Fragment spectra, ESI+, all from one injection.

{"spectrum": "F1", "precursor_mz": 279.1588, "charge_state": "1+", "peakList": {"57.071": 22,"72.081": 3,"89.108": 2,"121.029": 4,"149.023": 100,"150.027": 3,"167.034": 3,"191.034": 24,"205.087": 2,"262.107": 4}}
C16H23O4+; most likely C16H22O4 as [M+H]+. No structure assigned. Likely class: Benzene and substituted derivatives. Estimated probability 0.97. tR 4.6 min.
Candidates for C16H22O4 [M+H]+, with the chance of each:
- 0.30 Dibutyl phthalate, CCCCOC(=O)c1ccccc1C(=O)OCCCC
- 0.11 Diisobutyl phthalate, CC(C)COC(=O)c1ccccc1C(=O)OCC(C)C
- 0.59 none of these
Annotated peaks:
- 57.071 C4H9+
- 149.023 C8H5O3+

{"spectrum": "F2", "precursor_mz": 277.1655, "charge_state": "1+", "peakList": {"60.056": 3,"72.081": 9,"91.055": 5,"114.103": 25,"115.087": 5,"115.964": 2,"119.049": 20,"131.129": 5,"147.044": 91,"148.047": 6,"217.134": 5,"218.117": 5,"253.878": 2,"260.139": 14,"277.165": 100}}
Coumaroyl agmatine, C14H20N4O2, [M+H]+, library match (level 2). SMILES NC(N)=NCCCCNC(=O)C=Cc1ccc(O)cc1. (Cinnamic acids and derivatives). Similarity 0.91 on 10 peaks. tR 4.1 min.
Annotated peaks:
- 72.081 C4H10N+
- 91.055 C7H7+ benzyl/tropylium
- 114.103 C5H12N3+
- 115.087 C5H11N2O+
- 119.049 C8H7O+
- 131.129 C5H15N4+
- 147.044 C9H7O2+ coumaroyl acylium
- 217.134 C13H17N2O+ (CH4N2O lost)
- 260.139 C14H18N3O2+ (NH3 lost)
- 277.165 C14H21N4O2+ precursor

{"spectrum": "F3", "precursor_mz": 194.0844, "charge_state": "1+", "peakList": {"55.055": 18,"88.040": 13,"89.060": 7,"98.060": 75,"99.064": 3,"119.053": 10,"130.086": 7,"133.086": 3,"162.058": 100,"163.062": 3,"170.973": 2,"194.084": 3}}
C7H16NO3S+; most likely C7H15NO3S as [M+H]+. No structure assigned. Estimated probability 0.96. tR 4.3 min.
Candidates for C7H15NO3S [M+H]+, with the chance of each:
- 0.15 COC(=O)NCCCC[S+](C)[O-] (in silico)
- 0.85 none of these
Annotated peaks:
- 55.055 C4H7+
- 88.040 C3H6NO2+
- 89.060 C4H9O2+
- 98.060 C5H8NO+ (C2H8O2S lost)
- 119.053 C5H11OS+ (C2H5NO2 lost)
- 130.086 C6H12NO2+ (CH4OS lost)
- 162.058 C6H12NO2S+ (CH4O lost)
- 194.084 C7H16NO3S+ precursor

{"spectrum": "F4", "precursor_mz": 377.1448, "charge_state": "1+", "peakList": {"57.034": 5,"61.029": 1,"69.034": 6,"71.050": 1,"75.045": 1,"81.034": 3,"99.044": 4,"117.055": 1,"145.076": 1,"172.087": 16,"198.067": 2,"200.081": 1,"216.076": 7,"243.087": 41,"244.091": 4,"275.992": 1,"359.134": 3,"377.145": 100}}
Riboflavin, C17H20N4O6, [M+H]+, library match (level 2). SMILES Cc1cc2nc3c(=O)[nH]c(=O)nc-3n(CC(O)C(O)C(O)CO)c2cc1C. Compound class: Organoheterocyclic compounds / Pteridines and derivatives. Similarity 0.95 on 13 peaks. tR 5.0 min.
Annotated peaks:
- 57.034 C3H5O+
- 61.029 C2H5O2+
- 69.034 C4H5O+
- 71.050 C4H7O+
- 75.045 C3H7O2+
- 81.034 C5H5O+
- 99.044 C5H7O2+
- 145.076 C9H9N2+
- 172.087 C10H10N3+
- 198.067 C11H8N3O+
- 377.145 C17H21N4O6+ precursor

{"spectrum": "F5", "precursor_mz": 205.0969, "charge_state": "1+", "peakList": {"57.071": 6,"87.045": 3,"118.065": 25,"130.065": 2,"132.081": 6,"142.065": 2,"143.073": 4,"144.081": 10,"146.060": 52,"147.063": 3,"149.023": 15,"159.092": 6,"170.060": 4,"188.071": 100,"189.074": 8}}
Putatively Tryptophan (C11H12N2O2, [M+H]+): NC(Cc1c[nH]c2ccccc12)C(=O)O Could also be O=C(O)CNCc1c[nH]c2ccccc12. Compound class: Organoheterocyclic compounds / Indoles and derivatives. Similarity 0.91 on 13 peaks. tR 4.1 min.
Annotated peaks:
- 118.065 C8H8N+ (C3H5NO2 lost)
- 130.065 C9H8N+ (C2H5NO2 lost)
- 132.081 C9H10N+ (C2H3NO2 lost)
- 142.065 C10H8N+ (CH5NO2 lost)
- 144.081 C10H10N+ (CH3NO2 lost)
- 146.060 C9H8NO+ (C2H5NO lost)
- 159.092 C10H11N2+ (CH2O2 lost)
- 170.060 C11H8NO+ (H2O + NH3 lost)
- 188.071 C11H10NO2+ (NH3 lost)

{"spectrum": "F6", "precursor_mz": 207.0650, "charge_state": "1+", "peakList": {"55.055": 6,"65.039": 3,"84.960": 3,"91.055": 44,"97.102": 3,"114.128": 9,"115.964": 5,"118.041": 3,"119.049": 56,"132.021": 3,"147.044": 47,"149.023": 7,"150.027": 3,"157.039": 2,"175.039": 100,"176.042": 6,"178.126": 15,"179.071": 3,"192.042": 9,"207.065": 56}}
Ion formula C11H11O4+; adduct and structure open. Likely class: Cinnamic acids and derivatives. Possibly formed in the source. Estimated probability 1.00. tR 4.9 min.
Annotated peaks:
- 55.055 C4H7+
- 91.055 C7H7+
- 119.049 C8H7O+ (C3H4O3 lost)
- 147.044 C9H7O2+ (C2H4O2 lost)
- 149.023 C8H5O3+ (C3H6O lost)
- 175.039 C10H7O3+ (CH4O lost)
- 207.065 C11H11O4+ precursor

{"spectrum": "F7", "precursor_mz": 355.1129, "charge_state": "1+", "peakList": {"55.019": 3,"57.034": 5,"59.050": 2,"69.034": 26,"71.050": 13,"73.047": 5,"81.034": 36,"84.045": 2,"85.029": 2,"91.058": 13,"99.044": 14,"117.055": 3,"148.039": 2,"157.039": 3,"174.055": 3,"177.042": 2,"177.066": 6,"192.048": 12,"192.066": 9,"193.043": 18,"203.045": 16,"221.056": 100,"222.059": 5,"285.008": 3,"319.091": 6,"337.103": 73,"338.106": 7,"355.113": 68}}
C15H19N2O8+; most likely C15H18N2O8 as [M+H]+. No structure assigned. Estimated probability 0.94. tR 4.5 min.
Annotated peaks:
- 57.034 C3H5O+
- 69.034 C4H5O+
- 71.050 C4H7O+
- 81.034 C5H5O+
- 99.044 C5H7O2+
- 177.066 C9H9N2O2+
- 192.066 C10H10NO3+
- 203.045 C10H7N2O3+
- 221.056 C10H9N2O4+
- 337.103 C15H17N2O7+ (H2O lost)
- 355.113 C15H19N2O8+ precursor

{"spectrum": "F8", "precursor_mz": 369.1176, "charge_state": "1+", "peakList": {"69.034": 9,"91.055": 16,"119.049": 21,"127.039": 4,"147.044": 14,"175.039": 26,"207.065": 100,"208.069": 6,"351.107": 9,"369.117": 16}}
Ion formula C17H21O9+; adduct and structure open. Estimated probability 1.00. tR 4.8 min.
Candidates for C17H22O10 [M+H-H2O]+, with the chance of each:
- 0.06 COc1cc(C=CC(=O)OC2C(O)C(O)OC(CO)C2O)cc(OC)c1O
- 0.05 Sinapoylhexoside, COc1cc(C=CC(=O)OC2OC(CO)C(O)C(O)C2O)cc(OC)c1O
- 0.04 COc1cc(C=CC(=O)OCC2OC(O)C(O)C(O)C2O)cc(OC)c1O
- 0.85 none of these
Annotated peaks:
- 69.034 C4H5O+
- 91.055 C7H7+
- 119.049 C8H7O+
- 127.039 C6H7O3+
- 147.044 C9H7O2+
- 175.039 C10H7O3+
- 207.065 C11H11O4+
- 351.107 C17H19O8+ (H2O lost)
- 369.117 C17H21O9+ precursor

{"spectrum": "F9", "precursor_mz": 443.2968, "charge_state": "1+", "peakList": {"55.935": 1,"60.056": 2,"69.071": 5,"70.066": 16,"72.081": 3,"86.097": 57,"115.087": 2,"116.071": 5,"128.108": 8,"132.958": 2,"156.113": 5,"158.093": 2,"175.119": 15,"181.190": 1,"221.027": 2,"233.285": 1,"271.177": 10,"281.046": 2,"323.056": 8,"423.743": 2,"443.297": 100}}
C20H39N6O5+; most likely C20H38N6O5 as [M+H]+. No structure assigned. Estimated probability 0.98. tR 4.9 min.
Candidates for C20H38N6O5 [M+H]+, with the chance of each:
- 0.30 Leupeptin acid, CC(=O)NC(CC(C)C)C(=O)NC(CC(C)C)C(=O)NC(CCCN=C(N)N)C(=O)O
- 0.70 none of these
Annotated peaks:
- 69.071 C5H9+
- 70.066 C4H8N+
- 72.081 C4H10N+
- 86.097 C5H12N+
- 116.071 C5H10NO2+
- 128.108 C7H14NO+
- 156.113 C7H14N3O+
- 175.119 C6H15N4O2+
- 271.177 C12H23N4O3+
- 443.297 C20H39N6O5+ precursor

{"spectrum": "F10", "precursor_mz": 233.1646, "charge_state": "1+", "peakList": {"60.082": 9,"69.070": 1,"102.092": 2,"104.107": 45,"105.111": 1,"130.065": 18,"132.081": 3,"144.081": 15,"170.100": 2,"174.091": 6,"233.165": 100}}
Tentative composition C14H21N2O+. Estimated probability 0.85. tR 4.6 min.
Annotated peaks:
- 60.082 C3H10N+
- 102.092 C5H12NO+
- 104.107 C5H14NO+
- 130.065 C9H8N+
- 132.081 C9H10N+
- 144.081 C10H10N+ (C4H11NO lost)
- 174.091 C11H12NO+ (C3H9N lost)
- 233.165 C14H21N2O+ precursor

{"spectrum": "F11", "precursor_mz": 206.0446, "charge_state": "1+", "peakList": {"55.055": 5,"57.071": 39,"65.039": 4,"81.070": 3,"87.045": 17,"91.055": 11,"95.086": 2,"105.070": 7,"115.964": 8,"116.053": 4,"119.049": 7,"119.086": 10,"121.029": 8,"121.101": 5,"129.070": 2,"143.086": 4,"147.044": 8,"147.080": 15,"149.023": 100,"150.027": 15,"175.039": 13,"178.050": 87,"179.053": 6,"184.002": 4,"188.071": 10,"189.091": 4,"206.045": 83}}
Ion formula C10H8NO4+; adduct and structure open. Estimated probability 0.98. tR 4.7 min.
Annotated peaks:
- 65.039 C5H5+
- 91.055 C7H7+
- 119.049 C8H7O+ (C2HNO3 lost)
- 121.029 C7H5O2+ (C3H3NO2 lost)
- 147.044 C9H7O2+ (CHNO2 lost)
- 149.023 C8H5O3+ (C2H3NO lost)
- 178.050 C9H8NO3+ (CO lost)
- 206.045 C10H8NO4+ precursor

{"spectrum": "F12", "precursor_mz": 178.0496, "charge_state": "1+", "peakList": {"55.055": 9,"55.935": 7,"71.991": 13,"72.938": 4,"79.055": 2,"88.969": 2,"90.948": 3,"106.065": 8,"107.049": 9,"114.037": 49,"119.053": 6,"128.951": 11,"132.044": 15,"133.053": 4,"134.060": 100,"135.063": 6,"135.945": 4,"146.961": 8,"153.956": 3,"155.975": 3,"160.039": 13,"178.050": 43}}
C9H8NO3+; most likely C9H7NO3 as [M+H]+. No structure assigned. Likely class: Indoles and derivatives. Estimated probability 1.00. tR 4.1 min.
Annotated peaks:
- 106.065 C7H8N+ (C2O3 lost)
- 107.049 C7H7O+ (C2HNO2 lost)
- 132.044 C8H6NO+ (CH2O2 lost)
- 134.060 C8H8NO+ (CO2 lost)
- 160.039 C9H6NO2+ (H2O lost)
- 178.050 C9H8NO3+ precursor

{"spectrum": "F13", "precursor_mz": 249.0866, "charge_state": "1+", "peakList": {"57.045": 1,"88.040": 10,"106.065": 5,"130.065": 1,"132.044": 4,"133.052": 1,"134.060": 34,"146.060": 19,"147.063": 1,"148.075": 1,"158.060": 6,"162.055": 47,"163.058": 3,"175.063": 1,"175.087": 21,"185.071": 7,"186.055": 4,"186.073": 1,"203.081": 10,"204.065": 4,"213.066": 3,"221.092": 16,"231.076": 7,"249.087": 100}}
C12H13N2O4+; most likely C12H12N2O4 as [M+H]+. No structure assigned. Estimated probability 0.83. tR 4.7 min.
Annotated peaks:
- 88.040 C3H6NO2+
- 106.065 C7H8N+
- 132.044 C8H6NO+
- 134.060 C8H8NO+
- 146.060 C9H8NO+
- 158.060 C10H8NO+ (C2H5NO3 lost)
- 162.055 C9H8NO2+ (C3H5NO2 lost)
- 175.087 C10H11N2O+ (C2H2O3 lost)
- 185.071 C11H9N2O+ (CH2O2 + H2O lost)
- 186.055 C11H8NO2+ (CH5NO2 lost)
- 203.081 C11H11N2O2+ (CH2O2 lost)
- 204.065 C11H10NO3+ (CH3NO lost)
- 213.066 C12H9N2O2+ (2 H2O lost)
- 221.092 C11H13N2O3+ (CO lost)
- 249.087 C12H13N2O4+ precursor

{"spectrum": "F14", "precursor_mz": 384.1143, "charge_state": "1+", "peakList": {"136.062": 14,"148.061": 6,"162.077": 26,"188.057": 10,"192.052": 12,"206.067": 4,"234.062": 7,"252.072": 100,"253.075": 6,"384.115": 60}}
S-N6-succinyladenosine, C14H17N5O8, [M+H]+, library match (level 2). SMILES O=C(O)CC(Nc1ncnc2c1ncn2C1OC(CO)C(O)C1O)C(=O)O. Class: Nucleosides, nucleotides, and analogues > Purine nucleosides. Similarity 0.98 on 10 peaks. tR 4.3 min.
Annotated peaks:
- 206.067 C8H8N5O2+
- 234.062 C9H8N5O3+
- 384.115 C14H18N5O8+ precursor

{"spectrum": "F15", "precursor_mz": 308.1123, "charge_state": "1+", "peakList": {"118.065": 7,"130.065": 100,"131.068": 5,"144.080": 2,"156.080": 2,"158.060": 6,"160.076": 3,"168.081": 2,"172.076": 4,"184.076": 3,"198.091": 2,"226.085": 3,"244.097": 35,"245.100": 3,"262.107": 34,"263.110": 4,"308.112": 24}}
C15H18NO6+; most likely C15H17NO6 as [M+H]+. No structure assigned. Estimated probability 0.99. tR 4.9 min.
Annotated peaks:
- 118.065 C8H8N+
- 130.065 C9H8N+
- 158.060 C10H8NO+
- 244.097 C14H14NO3+ (CH2O2 + H2O lost)
- 308.112 C15H18NO6+ precursor

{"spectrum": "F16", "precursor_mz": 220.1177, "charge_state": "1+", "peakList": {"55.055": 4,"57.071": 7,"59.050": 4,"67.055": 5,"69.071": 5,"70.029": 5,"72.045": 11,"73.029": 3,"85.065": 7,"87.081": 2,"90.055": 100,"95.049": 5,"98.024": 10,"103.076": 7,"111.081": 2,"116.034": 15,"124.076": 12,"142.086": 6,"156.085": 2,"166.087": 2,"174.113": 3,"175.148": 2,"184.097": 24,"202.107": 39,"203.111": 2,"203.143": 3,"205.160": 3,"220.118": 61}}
Level 2: pantothenic acid | C9H17NO5 | [M+H]+ | CC(C)(CO)C(O)C(=O)NCCC(=O)O. Belongs to Organic oxygen compounds > Organooxygen compounds. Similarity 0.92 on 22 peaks. tR 4.1 min.
Annotated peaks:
- 57.071 C4H9+
- 59.050 C3H7O+
- 67.055 C5H7+
- 69.071 C5H9+
- 70.029 C3H4NO+
- 72.045 C3H6NO+
- 73.029 C3H5O2+
- 85.065 C5H9O+
- 87.081 C5H11O+
- 90.055 C3H8NO2+
- 95.049 C6H7O+
- 98.024 C4H4NO2+
- 103.076 C5H11O2+
- 116.034 C4H6NO3+
- 124.076 C7H10NO+ (C2H8O4 lost)
- 142.086 C7H12NO2+ (C2H6O3 lost)
- 166.087 C9H12NO2+ (3 H2O lost)
- 174.113 C8H16NO3+ (CH2O2 lost)
- 184.097 C9H14NO3+ (2 H2O lost)
- 202.107 C9H16NO4+ (H2O lost)
- 220.118 C9H18NO5+ precursor

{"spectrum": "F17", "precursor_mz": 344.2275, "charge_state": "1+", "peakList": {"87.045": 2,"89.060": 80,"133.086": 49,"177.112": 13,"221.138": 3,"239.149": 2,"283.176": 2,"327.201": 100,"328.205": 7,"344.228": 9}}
[M+NH4]+ of C14H30O8: heptaethylene glycol, OCCOCCOCCOCCOCCOCCOCCO. Likely class: Organooxygen compounds. Estimated probability 0.95. tR 4.8 min.
Candidates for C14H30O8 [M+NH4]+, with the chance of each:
- 0.95 heptaethylene glycol, OCCOCCOCCOCCOCCOCCOCCO
- 0.05 none of these
Annotated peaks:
- 89.060 C4H9O2+
- 133.086 C6H13O3+
- 177.112 C8H17O4+
- 327.201 C14H31O8+ (NH3 lost)
- 344.228 C14H34NO8+ precursor

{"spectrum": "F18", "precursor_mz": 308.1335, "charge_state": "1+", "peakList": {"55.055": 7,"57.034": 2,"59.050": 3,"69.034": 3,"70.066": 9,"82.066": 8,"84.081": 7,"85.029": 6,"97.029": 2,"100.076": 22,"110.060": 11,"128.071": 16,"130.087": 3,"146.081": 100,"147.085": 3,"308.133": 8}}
Ion formula C12H22NO8+; adduct and structure open. Estimated probability 0.99. tR 4.0 min.
Annotated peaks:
- 55.055 C4H7+
- 70.066 C4H8N+
- 82.066 C5H8N+
- 84.081 C5H10N+
- 85.029 C4H5O2+
- 100.076 C5H10NO+
- 110.060 C6H8NO+
- 128.071 C6H10NO2+
- 146.081 C6H12NO3+
- 308.133 C12H22NO8+ precursor

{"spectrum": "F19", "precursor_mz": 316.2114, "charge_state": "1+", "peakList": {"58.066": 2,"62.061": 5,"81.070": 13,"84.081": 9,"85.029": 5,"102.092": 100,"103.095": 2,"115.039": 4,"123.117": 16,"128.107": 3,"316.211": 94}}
C16H30NO5+; most likely C16H29NO5 as [M+H]+. No structure assigned. Likely class: Fatty Acyls. Estimated probability 0.90. tR 4.4 min.
Candidates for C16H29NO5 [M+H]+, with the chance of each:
- 0.11 COC(=O)CCC(=O)OCCN1C(C)(C)CC(O)CC1(C)C
- 0.03 CC1(C)CC(OC(=O)CCCC(=O)O)CC(C)(C)N1CCO (in silico)
- 0.03 COC(=O)CCC(=O)OC1CC(C)(C)N(CCO)C(C)(C)C1 (in silico)
- 0.83 none of these
Annotated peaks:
- 62.061 C2H8NO+
- 81.070 C6H9+
- 84.081 C5H10N+
- 85.029 C4H5O2+
- 102.092 C5H12NO+
- 115.039 C5H7O3+
- 123.117 C9H15+
- 316.211 C16H30NO5+ precursor

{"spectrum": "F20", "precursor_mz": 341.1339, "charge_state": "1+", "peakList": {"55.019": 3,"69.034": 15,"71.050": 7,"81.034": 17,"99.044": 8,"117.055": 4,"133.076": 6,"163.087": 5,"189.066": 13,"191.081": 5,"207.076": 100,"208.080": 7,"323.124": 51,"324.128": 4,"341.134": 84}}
C15H21N2O7+; most likely C15H20N2O7 as [M+H]+. No structure assigned. Estimated probability 0.97. tR 4.4 min.
Annotated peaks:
- 69.034 C4H5O+
- 71.050 C4H7O+
- 81.034 C5H5O+
- 99.044 C5H7O2+
- 133.076 C8H9N2+
- 163.087 C9H11N2O+
- 189.066 C10H9N2O2+
- 191.081 C10H11N2O2+
- 207.076 C10H11N2O3+
- 323.124 C15H19N2O6+ (H2O lost)
- 341.134 C15H21N2O7+ precursor

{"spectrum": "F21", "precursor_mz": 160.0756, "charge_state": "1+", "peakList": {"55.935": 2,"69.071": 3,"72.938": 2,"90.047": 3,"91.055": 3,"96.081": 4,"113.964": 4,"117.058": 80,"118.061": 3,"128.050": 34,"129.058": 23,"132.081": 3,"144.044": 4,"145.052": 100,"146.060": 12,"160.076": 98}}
Ion formula C10H10NO+; adduct and structure open. Estimated probability 0.99. tR 4.6 min.
Annotated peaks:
- 117.058 C8H7N+•
- 128.050 C9H6N+ (CH4O lost)
- 129.058 C9H7N+•
- 145.052 C9H7NO+•
- 146.060 C9H8NO+ (CH2 lost)
- 160.076 C10H10NO+ precursor

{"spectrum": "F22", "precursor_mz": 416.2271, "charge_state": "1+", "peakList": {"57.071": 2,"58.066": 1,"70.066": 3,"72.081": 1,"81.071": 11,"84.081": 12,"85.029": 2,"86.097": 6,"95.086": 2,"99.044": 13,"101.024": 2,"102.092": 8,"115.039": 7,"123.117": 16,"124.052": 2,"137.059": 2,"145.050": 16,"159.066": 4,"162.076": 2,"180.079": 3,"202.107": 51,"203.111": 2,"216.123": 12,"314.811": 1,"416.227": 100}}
C20H34NO8+; most likely C20H33NO8 as [M+H]+. No structure assigned. Estimated probability 0.91. tR 4.8 min.
Annotated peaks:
- 70.066 C4H8N+
- 81.071 C6H9+
- 84.081 C5H10N+
- 86.097 C5H12N+
- 99.044 C5H7O2+
- 102.092 C5H12NO+
- 115.039 C5H7O3+
- 123.117 C9H15+
- 137.059 C8H9O2+
- 145.050 C6H9O4+
- 159.066 C7H11O4+
- 202.107 C9H16NO4+
- 216.123 C10H18NO4+
- 416.227 C20H34NO8+ precursor

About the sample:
Sample: run type: pooled QC
Dataset: MetaboLights MTBLS1550 - GNPS Metabolomics analysis identifies metabolites associated with systemic acquired resistance in Arabidopsis
